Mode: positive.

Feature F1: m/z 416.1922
strong (>30%): 190.1591 [C13H20N+] 257.1176 [C16H17O3+ (C3H13NO6 lost)] 261.1123 274.2169 275.1283 [C16H19O4+ (C3H11NO5 lost)] 289.1436 [C17H21O4+ (C2H9NO5 lost)] 303.1226 [C17H19O5+ (C2H11NO4 lost)] 317.1385 [C18H21O5+ (CH9NO4 lost)] 321.1337 [C17H21O6+ (C2H9NO3 lost)] 331.1179 [C18H19O6+ (CH11NO3 lost)] 335.1494 [C18H23O6+ (CH7NO3 lost)] 339.1439 [C17H23O7+ (C2H7NO2 lost)] 345.1332 [C19H21O6+ (H9NO3 lost)] 349.1287 [C18H21O7+ (CH9NO2 lost)] 353.1602 [C18H25O7+ (CH5NO2 lost)] 363.1441 [C19H23O7+ (2 H2O + NH3 lost)] 367.1389 [C18H23O8+ (CH7NO lost)] 381.1543 [C19H25O8+ (H2O + NH3 lost)] 398.2708 399.1652 [C19H27O9+ (NH3 lost)]
medium (5-30%): 99.0441 [C5H7O2+] 119.0859 [C9H11+] 189.0916 [C12H13O2+] 215.1071 [C14H15O2+] 229.1227 233.1170 [C14H17O3+ (C5H13NO6 lost)] 243.1015 285.1122 [C17H17O4+ (C2H13NO5 lost)] 293.1393 [C16H21O5+ (C3H9NO4 lost)] 307.1169 [C16H19O6+ (C3H11NO3 lost)] 307.1544 [C17H23O5+ (C2H7NO4 lost)] 335.1116 [C17H19O7+ (C2H11NO2 lost)] 345.1707 363.1812 381.1928 416.1978
Ion formula C19H30NO9+; adduct and structure open. Retention time: 5.4 min.

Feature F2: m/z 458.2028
strong (>30%): 89.0599 [C4H9O2+] 117.0549 [C5H9O3+] 127.0755 [C7H11O2+] 317.1390 [C18H21O5+ (C3H11NO5 lost)] 345.1334 [C19H21O6+ (C2H11NO4 lost)] 359.1496 [C20H23O6+ (CH9NO4 lost)] 363.1454 [C19H23O7+ (C2H9NO3 lost)] 377.1604 [C20H25O7+ (CH7NO3 lost)] 405.1511 409.1488 [C20H25O9+ (CH7NO lost)] 423.1653 [C21H27O9+ (H2O + NH3 lost)]
medium (5-30%): 109.0649 [C7H9O+] 133.0858 [C6H13O3+] 135.0806 [C9H11O+] 157.0864 [C8H13O3+] 229.1231 [C15H17O2+] 241.1228 [C16H17O2+] 257.1180 261.1134 [C15H17O4+ (C6H15NO6 lost)] 271.1333 285.1157 285.1487 [C18H21O3+ (C3H11NO7 lost)] 289.1436 [C17H21O4+ (C4H11NO6 lost)] 299.1279 [C18H19O4+ (C3H13NO6 lost)] 303.1219 313.1440 [C19H21O4+ (C2H11NO6 lost)] 327.1228 [C19H19O5+ (C2H13NO5 lost)] 327.1594 [C20H23O4+ (CH9NO6 lost)] 331.1181 [C18H19O6+ (C3H13NO4 lost)] 331.1551 [C19H23O5+ (C2H9NO5 lost)] 373.1273 [C20H21O7+ (CH11NO3 lost)] 387.1392 391.1395 [C20H23O8+ (CH9NO2 lost)] 395.1740 441.1784 447.3477
Likely formula C21H28O10 ([M+NH4]+, ion C21H32NO10+). Retention time: 5.6 min.

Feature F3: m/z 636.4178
strong (>30%): 89.0598 [C4H9O2+] 133.0861 [C6H13O3+]
medium (5-30%): 81.0700 [C6H9+] 85.0652 [C5H9O+] 87.0442 [C4H7O2+] 95.0496 [C6H7O+] 97.0647 [C6H9O+] 99.0444 [C5H7O2+] 99.0805 [C6H11O+] 105.0699 [C8H9+] 111.0448 [C6H7O2+] 115.0395 [C5H7O3+] 125.0599 [C7H9O2+] 139.0767 143.1070 [C8H15O2+] 147.0809 [C10H11O+] 153.0564 163.0758 [C10H11O2+] 177.1121 [C8H17O4+] 193.0858 [C11H13O3+] 344.1579
weak (<5%): 107.0856 [C8H11+] 109.0655 [C7H9O+] 117.0550 [C5H9O3+] 119.0853 [C9H11+] 143.0703 [C7H11O3+] 181.0858 [C10H13O3+] 231.1617 233.0838 459.8786 594.5103 617.5414
Likely formula C28H58O14 ([M+NH4]+, ion C28H62NO14+). Retention time: 5.6 min.

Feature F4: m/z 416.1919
strong (>30%): 87.0442 [C4H7O2+] 89.0599 [C4H9O2+] 115.0755 [C6H11O2+] 133.0861 [C6H13O3+] 207.1228 [C9H19O5+] 381.1547 [C19H25O8+ (H2O + NH3 lost)]
medium (5-30%): 85.0651 [C5H9O+] 103.0755 [C5H11O2+] 121.0862 [C5H13O3+] 131.0703 [C6H11O3+] 155.0707 [C8H11O3+] 159.1018 [C8H15O3+] 173.1174 [C9H17O3+] 215.1063 [C14H15O2+] 217.1441 [C11H21O4+ (C8H9NO5 lost)] 229.1222 233.1183 [C14H17O3+ (C5H13NO6 lost)] 257.1176 [C16H17O3+ (C3H13NO6 lost)] 261.1127 275.1281 [C16H19O4+ (C3H11NO5 lost)] 285.1126 [C17H17O4+ (C2H13NO5 lost)] 289.1073 [C16H17O5+ (C3H13NO4 lost)] 289.1430 [C17H21O4+ (C2H9NO5 lost)] 303.1230 [C17H19O5+ (C2H11NO4 lost)] 317.1383 [C18H21O5+ (CH9NO4 lost)] 321.1334 [C17H21O6+ (C2H9NO3 lost)] 331.1177 [C18H19O6+ (CH11NO3 lost)] 335.1487 [C18H23O6+ (CH7NO3 lost)] 339.1439 [C17H23O7+ (C2H7NO2 lost)] 345.1328 [C19H21O6+ (H9NO3 lost)] 349.1292 [C18H21O7+ (CH9NO2 lost)] 353.1596 [C18H25O7+ (CH5NO2 lost)] 363.1435 [C19H23O7+ (2 H2O + NH3 lost)] 363.1816 367.1390 [C18H23O8+ (CH7NO lost)] 399.1656 [C19H27O9+ (NH3 lost)]
Likely formula C19H26O9 ([M+NH4]+, ion C19H30NO9+). Retention time: 5.5 min.

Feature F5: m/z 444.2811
strong (>30%): 89.0599 [C4H9O2+] 99.0806 [C6H11O+] 117.0548 [C5H9O3+] 133.0861 [C6H13O3+]
medium (5-30%): 81.0702 [C6H9+] 87.0443 [C4H7O2+] 143.1069 [C8H15O2+] 177.1124 [C8H17O4+] 195.1229 [C8H19O5+] 231.1590 [C12H23O4+] 331.1165 363.1423 377.1193 391.1315 409.1407 427.2539 [C19H39O10+ (NH3 lost)]
weak (<5%): 104.1072 135.0652 [C5H11O4+] 151.0969 161.0808 [C7H13O4+] 179.0912 [C7H15O5+] 229.1232 271.0970 285.1114 303.1217 313.1053 313.1426 331.1532 345.1678 349.1271 359.1133 373.1674 381.1523 391.1832 395.1274 409.1871
Likely formula C19H38O10 ([M+NH4]+, ion C19H42NO10+). Retention time: 5.6 min.

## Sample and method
Source given for the study: environmental samples
MS platform: Q Exactive
Setting: coral reef, Moorea
Extract: solid-phase extraction (PPL)
Material: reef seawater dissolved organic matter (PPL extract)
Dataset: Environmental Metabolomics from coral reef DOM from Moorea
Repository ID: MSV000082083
